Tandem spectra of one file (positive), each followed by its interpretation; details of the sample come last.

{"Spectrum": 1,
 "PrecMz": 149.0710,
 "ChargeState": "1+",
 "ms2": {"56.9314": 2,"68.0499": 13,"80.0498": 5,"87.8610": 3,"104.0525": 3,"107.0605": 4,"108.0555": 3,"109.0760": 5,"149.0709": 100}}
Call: Ion formula C8H9N2O+; adduct and structure open. Retention 407 s.
Peaks: 68.0499 = C4H6N+ (C4H3NO lost) | 80.0498 = C5H6N+ (C3H3NO lost) | 107.0605 = C6H7N2+ (C2H2O lost) | 149.0709 = C8H9N2O+ precursor

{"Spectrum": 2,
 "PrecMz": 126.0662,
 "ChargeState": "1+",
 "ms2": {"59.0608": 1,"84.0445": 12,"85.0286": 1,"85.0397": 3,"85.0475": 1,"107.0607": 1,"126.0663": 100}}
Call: C5H8N3O+; most likely C5H7N3O as [M+H]+. No structure assigned. Retention 422 s.
Peaks: 59.0608 = C2H7N2+ (C3HNO lost) | 84.0445 = C4H6NO+ (CH2N2 lost) | 85.0397 = C3H5N2O+ (C2H3N lost) | 126.0663 = C5H8N3O+ precursor
Possible structures for C5H7N3O [M+H]+ (probability): 2-amino-4-hydroxy-6-methylpyrimidine, Cc1cc(O)nc(N)n1, p=40% | none of these, p=60%

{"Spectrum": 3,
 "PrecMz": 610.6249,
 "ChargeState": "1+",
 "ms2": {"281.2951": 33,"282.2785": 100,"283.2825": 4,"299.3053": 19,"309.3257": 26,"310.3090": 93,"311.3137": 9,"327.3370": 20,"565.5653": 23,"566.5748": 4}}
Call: Ion formula C38H80N3O2+; adduct and structure open. Another ion of the same compound would help confirm this. Retention 430 s.
Peaks: 281.2951 = C18H37N2+ | 282.2785 = C18H36NO+ | 299.3053 = C18H39N2O+ | 309.3257 = C20H41N2+ | 327.3370 = C20H43N2O+ | 565.5653 = C36H73N2O2+ (C2H7N lost)

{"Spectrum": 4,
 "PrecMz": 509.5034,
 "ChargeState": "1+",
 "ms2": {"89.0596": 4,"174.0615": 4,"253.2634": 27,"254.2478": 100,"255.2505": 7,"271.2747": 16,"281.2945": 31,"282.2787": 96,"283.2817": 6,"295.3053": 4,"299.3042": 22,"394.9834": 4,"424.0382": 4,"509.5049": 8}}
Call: C32H65N2O2+; most likely C32H64N2O2 as [M+H]+. No structure assigned. Retention 437 s.
Peaks: 253.2634 = C16H33N2+ | 254.2478 = C16H32NO+ | 271.2747 = C16H35N2O+ | 281.2945 = C18H37N2+ | 282.2787 = C18H36NO+ | 509.5049 = C32H65N2O2+ precursor
Possible structures for C32H64N2O2 [M+H]+ (probability): N-[2-(tetradecanoylamino)ethyl]hexadecanamide, CCCCCCCCCCCCCCCC(=O)NCCNC(=O)CCCCCCCCCCCCC, p=50% | none of these, p=50%

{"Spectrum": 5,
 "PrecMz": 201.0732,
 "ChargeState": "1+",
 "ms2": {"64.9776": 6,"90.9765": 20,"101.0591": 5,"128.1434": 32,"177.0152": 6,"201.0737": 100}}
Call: Unassigned. Retention 441 s.

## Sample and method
Source given for the study: environmental samples
MS platform: Q Exactive
Preparation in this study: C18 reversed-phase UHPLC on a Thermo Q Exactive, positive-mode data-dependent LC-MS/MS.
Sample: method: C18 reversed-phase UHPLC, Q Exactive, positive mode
Dataset: EMP 500 Metabolomics
Accession: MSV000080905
